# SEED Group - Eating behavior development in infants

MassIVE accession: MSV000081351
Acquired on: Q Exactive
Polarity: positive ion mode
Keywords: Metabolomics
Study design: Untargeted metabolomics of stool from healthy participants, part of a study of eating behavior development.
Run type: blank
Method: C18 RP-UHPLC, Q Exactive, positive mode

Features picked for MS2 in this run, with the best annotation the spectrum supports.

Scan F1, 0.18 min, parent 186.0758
{55.9348, 116};{60.0448, 48} (C2H6NO+ (C6H6O3 lost));{84.0444, 369} (C4H6NO+ (C4H6O3 lost));{84.9597, 183};{90.9476, 69};{96.0443, 54} (C5H6NO+ (C3H6O3 lost));{97.0283, 49} (C5H5O2+ (C3H7NO2 lost));{98.0600, 126} (C5H8NO+ (C3H4O3 lost));{105.9347, 70};{113.9636, 43};{123.9453, 93};{124.0392, 109} (C6H6NO2+ (C2H6O2 lost));{126.0549, 999} (C6H8NO2+ (C2H4O2 lost));{128.9506, 76};{135.9454, 42};{144.0654, 290} (C6H10NO3+ (C2H2O lost));{146.9612, 56};{163.9402, 136};{168.0654, 86} (C8H10NO3+ (H2O lost));{168.1382, 51};{181.9507, 78};{186.0759, 122} (precursor)
Result: The ion is C8H12NO4+. (p = 1.00).
Candidates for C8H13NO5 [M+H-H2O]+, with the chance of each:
CC(=O)NC1C2OCC(O2)C(O)C1O, p=0.17
none of these, p=0.83

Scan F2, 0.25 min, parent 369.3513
{67.0546, 178} (C5H7+);{69.0702, 214} (C5H9+);{71.0858, 162} (C5H11+);{81.0699, 444} (C6H9+);{83.0856, 248} (C6H11+);{93.0696, 197} (C7H9+);{95.0854, 598} (C7H11+);{97.1010, 215} (C7H13+);{105.0699, 233} (C8H9+);{107.0856, 197} (C8H11+);{109.1012, 566} (C8H13+);{121.1011, 202} (C9H13+);{123.1166, 245} (C9H15+);{133.1011, 226} (C10H13+);{135.1166, 640} (C10H15+);{147.1166, 958} (C11H15+);{149.1325, 329} (C11H17+);{161.1326, 770} (C12H17+);{175.1483, 375} (C13H19+ (C14H26 lost));{215.1794, 168} (C16H23+ (C11H22 lost));{243.2104, 165} (C18H27+ (C9H18 lost));{369.3510, 999} (precursor)
Result: The ion is C27H45+. Likely class: Steroids and steroid derivatives. (p = 1.00)

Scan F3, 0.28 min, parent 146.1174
{56.9652, 46};{57.0339, 47} (C3H5O+ (C4H11NO lost));{60.0812, 443} (C3H10N+ (C4H6O2 lost));{64.9275, 54};{71.0493, 140} (C4H7O+ (C3H9NO lost));{81.0335, 66};{84.0808, 85} (C5H10N+ (C2H6O2 lost));{84.9597, 240};{85.0284, 70};{86.0964, 144} (C5H12N+ (C2H4O2 lost));{86.9557, 60};{87.0440, 855} (C4H7O2+ (C3H9N lost));{99.0440, 439};{100.0472, 61};{100.1120, 48} (C6H14N+ (CH2O2 lost));{102.9701, 51};{121.9661, 117};{122.0191, 131};{123.9643, 365};{127.0389, 89};{128.1068, 107} (C7H14NO+ (H2O lost));{146.1174, 999} (precursor)
Result: The ion is C7H16NO2+. (p = 1.00)

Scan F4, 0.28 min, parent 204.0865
{60.0448, 178} (C2H6NO+ (C6H8O4 lost));{84.0444, 523} (C4H6NO+ (C4H8O4 lost));{84.9597, 164};{95.0491, 86} (C6H7O+ (C2H7NO4 lost));{96.0444, 51} (C5H6NO+ (C3H8O4 lost));{97.0281, 62} (C5H5O2+ (C3H9NO3 lost));{98.0600, 70} (C5H8NO+ (C3H6O4 lost));{102.0551, 37};{114.0550, 40} (C5H8NO2+ (C3H6O3 lost));{116.0706, 50} (C5H10NO2+ (C3H4O3 lost));{126.0548, 999} (C6H8NO2+ (C2H6O3 lost));{127.0388, 59} (C6H7O3+ (C2H7NO2 lost));{128.9508, 50};{138.0548, 251} (C7H8NO2+ (CH6O3 lost));{144.0655, 144} (C6H10NO3+ (C2H4O2 lost));{162.0763, 69} (C6H12NO4+ (C2H2O lost));{163.9402, 42};{168.0658, 55} (C8H10NO3+ (2 H2O lost));{183.0778, 41};{185.1366, 137};{186.0757, 129} (C8H12NO4+ (H2O lost));{191.9413, 42}
Result: The ion is C8H14NO5+. Likely class: Organooxygen compounds. (p = 1.00)

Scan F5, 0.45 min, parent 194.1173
{58.0655, 150} (C3H8N+ (C8H8O2 lost));{70.0653, 23} (C4H8N+ (C7H8O2 lost));{84.9598, 33};{89.0597, 102};{98.0600, 177} (C5H8NO+ (C6H8O lost));{98.0964, 42} (C6H12N+ (C5H4O2 lost));{107.0489, 23} (C7H7O+ (C4H9NO lost));{126.0551, 27} (C6H8NO2+ (C5H8 lost));{133.0858, 21};{135.0439, 491} (C8H7O2+ (C3H9N lost));{136.1120, 19};{141.9703, 20};{148.1115, 21} (C10H14N+ (CH2O2 lost));{152.0706, 60} (C8H10NO2+ (C3H6 lost));{153.0272, 58};{168.9738, 22};{170.9733, 28};{171.0378, 48};{176.1065, 20} (C11H14NO+ (H2O lost));{184.9693, 19};{191.9408, 49};{194.1174, 999} (precursor)
Result: The ion is C11H16NO2+. (p = 0.99).
Candidates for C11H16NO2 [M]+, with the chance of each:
C[N+](C)(C)CC(=O)c1ccc(O)cc1 (in silico), p=0.06
(4-carboxyphenyl)methyl-trimethylazanium, C[N+](C)(C)Cc1ccc(C(=O)O)cc1, p=0.04
none of these, p=0.90
